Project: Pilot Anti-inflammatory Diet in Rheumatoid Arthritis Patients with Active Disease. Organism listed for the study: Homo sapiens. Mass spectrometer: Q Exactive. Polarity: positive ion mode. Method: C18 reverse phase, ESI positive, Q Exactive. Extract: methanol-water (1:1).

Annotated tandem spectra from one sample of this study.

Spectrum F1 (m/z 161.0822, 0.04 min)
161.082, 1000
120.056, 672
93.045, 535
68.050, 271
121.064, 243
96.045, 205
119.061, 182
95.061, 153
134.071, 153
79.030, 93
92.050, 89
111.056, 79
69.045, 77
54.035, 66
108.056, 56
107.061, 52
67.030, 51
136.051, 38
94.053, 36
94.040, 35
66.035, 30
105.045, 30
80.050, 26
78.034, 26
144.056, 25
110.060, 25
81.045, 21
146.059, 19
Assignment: Composition C8H9N4+; not identified further.

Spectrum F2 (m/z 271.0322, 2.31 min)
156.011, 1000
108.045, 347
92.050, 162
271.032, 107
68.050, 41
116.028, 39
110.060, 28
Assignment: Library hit: sulfamethizole; C9H10N4O2S2; [M+H]+; Cc1nnc(NS(=O)(=O)c2ccc(N)cc2)s1. Belongs to Benzene and substituted derivatives.

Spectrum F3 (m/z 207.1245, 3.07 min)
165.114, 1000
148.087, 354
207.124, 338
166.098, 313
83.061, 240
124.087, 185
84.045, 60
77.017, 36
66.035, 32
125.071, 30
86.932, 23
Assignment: Composition C10H15N4O+; not identified further.

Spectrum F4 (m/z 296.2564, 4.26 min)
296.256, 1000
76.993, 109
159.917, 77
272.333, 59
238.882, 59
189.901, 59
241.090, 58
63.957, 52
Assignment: Unassigned.

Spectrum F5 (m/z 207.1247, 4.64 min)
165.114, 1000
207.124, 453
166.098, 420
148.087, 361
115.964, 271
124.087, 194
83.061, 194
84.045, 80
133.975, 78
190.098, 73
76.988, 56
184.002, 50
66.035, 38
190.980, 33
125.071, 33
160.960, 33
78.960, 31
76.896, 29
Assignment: Composition C10H15N4O+; not identified further.

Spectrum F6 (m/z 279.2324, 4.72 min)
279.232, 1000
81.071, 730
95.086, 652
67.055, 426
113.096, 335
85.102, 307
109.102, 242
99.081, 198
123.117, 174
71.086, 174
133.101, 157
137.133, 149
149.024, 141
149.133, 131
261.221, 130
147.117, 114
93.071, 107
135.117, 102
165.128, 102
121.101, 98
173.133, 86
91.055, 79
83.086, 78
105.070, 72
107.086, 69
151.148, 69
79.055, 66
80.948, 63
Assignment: Composition C18H31O2+; not identified further. Class: Fatty Acyls.

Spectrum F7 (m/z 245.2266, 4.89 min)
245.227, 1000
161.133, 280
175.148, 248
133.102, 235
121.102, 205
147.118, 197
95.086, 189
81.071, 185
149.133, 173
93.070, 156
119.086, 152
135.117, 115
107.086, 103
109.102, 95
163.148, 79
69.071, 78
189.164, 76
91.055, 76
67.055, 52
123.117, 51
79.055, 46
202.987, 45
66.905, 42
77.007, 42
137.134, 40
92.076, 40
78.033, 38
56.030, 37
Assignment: Composition C18H29+; not identified further.
Structure candidates for C18H30O [M+H-H2O]+, most likely first: octadeca-7,9,12,15-tetraen-6-ol, CCC=CCC=CCC=CC=CC(O)CCCCC: 0.44 | octadeca-3,6,10,12-tetraen-9-ol, CCC=CCC=CCC(O)C=CC=CCCCCC: 0.06 | octadeca-4,6,9,12-tetraen-3-ol, CCCCCC=CCC=CCC=CC=CC(O)CC: 0.04 | other: 0.46

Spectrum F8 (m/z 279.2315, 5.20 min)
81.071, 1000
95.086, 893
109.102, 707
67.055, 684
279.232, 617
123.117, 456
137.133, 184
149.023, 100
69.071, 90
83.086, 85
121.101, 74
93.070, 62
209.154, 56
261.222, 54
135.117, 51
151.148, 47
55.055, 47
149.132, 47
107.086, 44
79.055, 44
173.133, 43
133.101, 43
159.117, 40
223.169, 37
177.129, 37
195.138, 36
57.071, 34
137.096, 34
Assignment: Composition C18H31O2+; not identified further. Class: Fatty Acyls.

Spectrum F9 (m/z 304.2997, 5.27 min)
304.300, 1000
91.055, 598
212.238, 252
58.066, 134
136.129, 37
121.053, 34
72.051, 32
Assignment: [M]+ of C21H38N: Benzododecinium, CCCCCCCCCCCC[N+](C)(C)Cc1ccccc1, or an isomer much like it. Class: Benzene and substituted derivatives.
Structure candidates for C21H38N [M]+, most likely first: Benzododecinium, CCCCCCCCCCCC[N+](C)(C)Cc1ccccc1: 0.96 | other: 0.04

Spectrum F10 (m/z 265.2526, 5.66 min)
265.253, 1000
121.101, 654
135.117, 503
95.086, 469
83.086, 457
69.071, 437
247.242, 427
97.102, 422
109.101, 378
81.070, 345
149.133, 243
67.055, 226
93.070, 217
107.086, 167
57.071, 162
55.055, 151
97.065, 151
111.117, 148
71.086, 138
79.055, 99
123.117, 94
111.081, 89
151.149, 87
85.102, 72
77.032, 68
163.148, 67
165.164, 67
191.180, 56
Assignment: FA 18:1, C18H34O2, [M+H-H2O]+ (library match). Belongs to fatty acid.

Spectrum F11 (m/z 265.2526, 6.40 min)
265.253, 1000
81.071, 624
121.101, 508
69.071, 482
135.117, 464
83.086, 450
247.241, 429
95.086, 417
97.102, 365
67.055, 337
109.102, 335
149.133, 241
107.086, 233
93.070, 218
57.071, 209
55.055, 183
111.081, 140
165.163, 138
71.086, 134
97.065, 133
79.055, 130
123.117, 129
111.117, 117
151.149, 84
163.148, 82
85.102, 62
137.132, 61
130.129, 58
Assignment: Assigned ions: 135.117 C10H15+, 121.101 C9H13+, 95.086 C7H11+, 83.086 C6H11+, 81.071 C6H9+, 69.071 C5H9+. FA 18:1, C18H34O2, [M+H-H2O]+ (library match). Double-bond position and branching are not determined. Belongs to fatty acid.

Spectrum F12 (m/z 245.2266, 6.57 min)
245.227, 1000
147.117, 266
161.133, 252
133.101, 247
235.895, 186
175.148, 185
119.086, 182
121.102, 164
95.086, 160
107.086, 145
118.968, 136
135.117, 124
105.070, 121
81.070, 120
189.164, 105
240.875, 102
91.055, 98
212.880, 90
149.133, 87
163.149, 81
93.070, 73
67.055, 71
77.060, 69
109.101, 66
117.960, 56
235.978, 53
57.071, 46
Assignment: Fragment formulas: 161.133 C12H17+, 147.117 C11H15+, 133.101 C10H13+. Composition C18H29+; not identified further.
Structure candidates for C18H30O [M+H-H2O]+, most likely first: octadeca-7,9,12,15-tetraen-6-ol, CCC=CCC=CCC=CC=CC(O)CCCCC: 0.14 | octadeca-4,6,9,12-tetraen-3-ol, CCCCCC=CCC=CCC=CC=CC(O)CC: 0.09 | other: 0.77

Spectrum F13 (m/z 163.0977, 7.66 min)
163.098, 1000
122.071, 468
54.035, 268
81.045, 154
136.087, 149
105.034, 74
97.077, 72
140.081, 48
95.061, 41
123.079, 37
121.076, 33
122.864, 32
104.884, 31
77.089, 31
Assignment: Composition C8H11N4+; not identified further.

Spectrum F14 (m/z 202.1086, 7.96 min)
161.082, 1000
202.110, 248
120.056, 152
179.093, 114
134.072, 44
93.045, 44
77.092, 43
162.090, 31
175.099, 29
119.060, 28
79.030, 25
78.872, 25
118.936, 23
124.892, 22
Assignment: Composition C10H12N5+; not identified further.

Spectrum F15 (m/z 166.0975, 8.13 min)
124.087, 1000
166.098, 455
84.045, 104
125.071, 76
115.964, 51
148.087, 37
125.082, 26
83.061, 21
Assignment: Fragment formulas: 124.087 C6H10N3+, 84.045 C4H6NO+. C8H12N3O+; most likely C8H11N3O as [M+H]+. No structure assigned. Class: Organonitrogen compounds.
Structure candidates for C8H11N3O [M+H]+, most likely first: N-(4,6-dimethylpyrimidin-2-yl)acetamide, CC(=O)Nc1nc(C)cc(C)n1: 0.05 | N-(2,5-dimethylpyrimidin-4-yl)acetamide, CC(=O)Nc1nc(C)ncc1C (in silico): 0.05 | other: 0.90

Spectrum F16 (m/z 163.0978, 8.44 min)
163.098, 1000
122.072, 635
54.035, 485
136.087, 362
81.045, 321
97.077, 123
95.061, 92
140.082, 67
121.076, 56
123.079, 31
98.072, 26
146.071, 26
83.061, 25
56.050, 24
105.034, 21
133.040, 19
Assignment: Peaks explained: 136.087 C7H10N3+, 122.072 C6H8N3+, 54.035 C3H4N+. Composition C8H11N4+; not identified further.

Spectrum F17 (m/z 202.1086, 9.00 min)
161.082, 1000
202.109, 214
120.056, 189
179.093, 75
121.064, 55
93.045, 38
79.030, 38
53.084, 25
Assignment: Composition C10H12N5+; not identified further.

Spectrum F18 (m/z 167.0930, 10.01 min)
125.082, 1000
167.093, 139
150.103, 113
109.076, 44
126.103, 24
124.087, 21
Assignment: C7H11N4O+; most likely C7H10N4O as [M+H]+. No structure assigned. Class: Organonitrogen compounds.
Structure candidates for C7H10N4O [M+H]+, most likely first: CC(=O)Nc1nc(C)nc(C)n1 (in silico): 0.06 | CC(=O)Nc1nnc(C)c(C)n1 (in silico): 0.05 | N-[6-(methylamino)pyrimidin-4-yl]acetamide, CNc1cc(NC(C)=O)ncn1: 0.04 | other: 0.85

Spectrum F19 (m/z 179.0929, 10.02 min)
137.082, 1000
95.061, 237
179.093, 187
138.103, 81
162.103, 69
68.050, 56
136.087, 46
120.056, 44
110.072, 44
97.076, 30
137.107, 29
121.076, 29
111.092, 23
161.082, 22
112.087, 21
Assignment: Peaks explained: 137.082 C6H9N4+, 95.061 C5H7N2+, 68.050 C4H6N+. Composition C8H11N4O+; not identified further.

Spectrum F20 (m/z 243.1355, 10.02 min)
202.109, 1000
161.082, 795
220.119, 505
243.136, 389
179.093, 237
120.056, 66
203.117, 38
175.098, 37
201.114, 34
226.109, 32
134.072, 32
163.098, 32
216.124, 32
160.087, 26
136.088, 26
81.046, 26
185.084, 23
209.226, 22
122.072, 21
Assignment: Composition C12H15N6+; not identified further. This ion alone may not settle the call.

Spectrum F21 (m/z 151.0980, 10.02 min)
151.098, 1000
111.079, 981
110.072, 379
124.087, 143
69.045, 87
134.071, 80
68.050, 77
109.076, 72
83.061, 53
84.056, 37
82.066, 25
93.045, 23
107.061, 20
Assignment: Composition C7H11N4+; not identified further.

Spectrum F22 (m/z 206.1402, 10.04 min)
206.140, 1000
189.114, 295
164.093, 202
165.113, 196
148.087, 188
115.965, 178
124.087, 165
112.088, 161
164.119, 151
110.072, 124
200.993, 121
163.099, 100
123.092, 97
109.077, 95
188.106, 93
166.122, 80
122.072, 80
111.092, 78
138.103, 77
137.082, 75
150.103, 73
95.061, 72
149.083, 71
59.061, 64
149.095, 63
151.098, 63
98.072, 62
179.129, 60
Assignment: Composition C10H16N5+; not identified further.
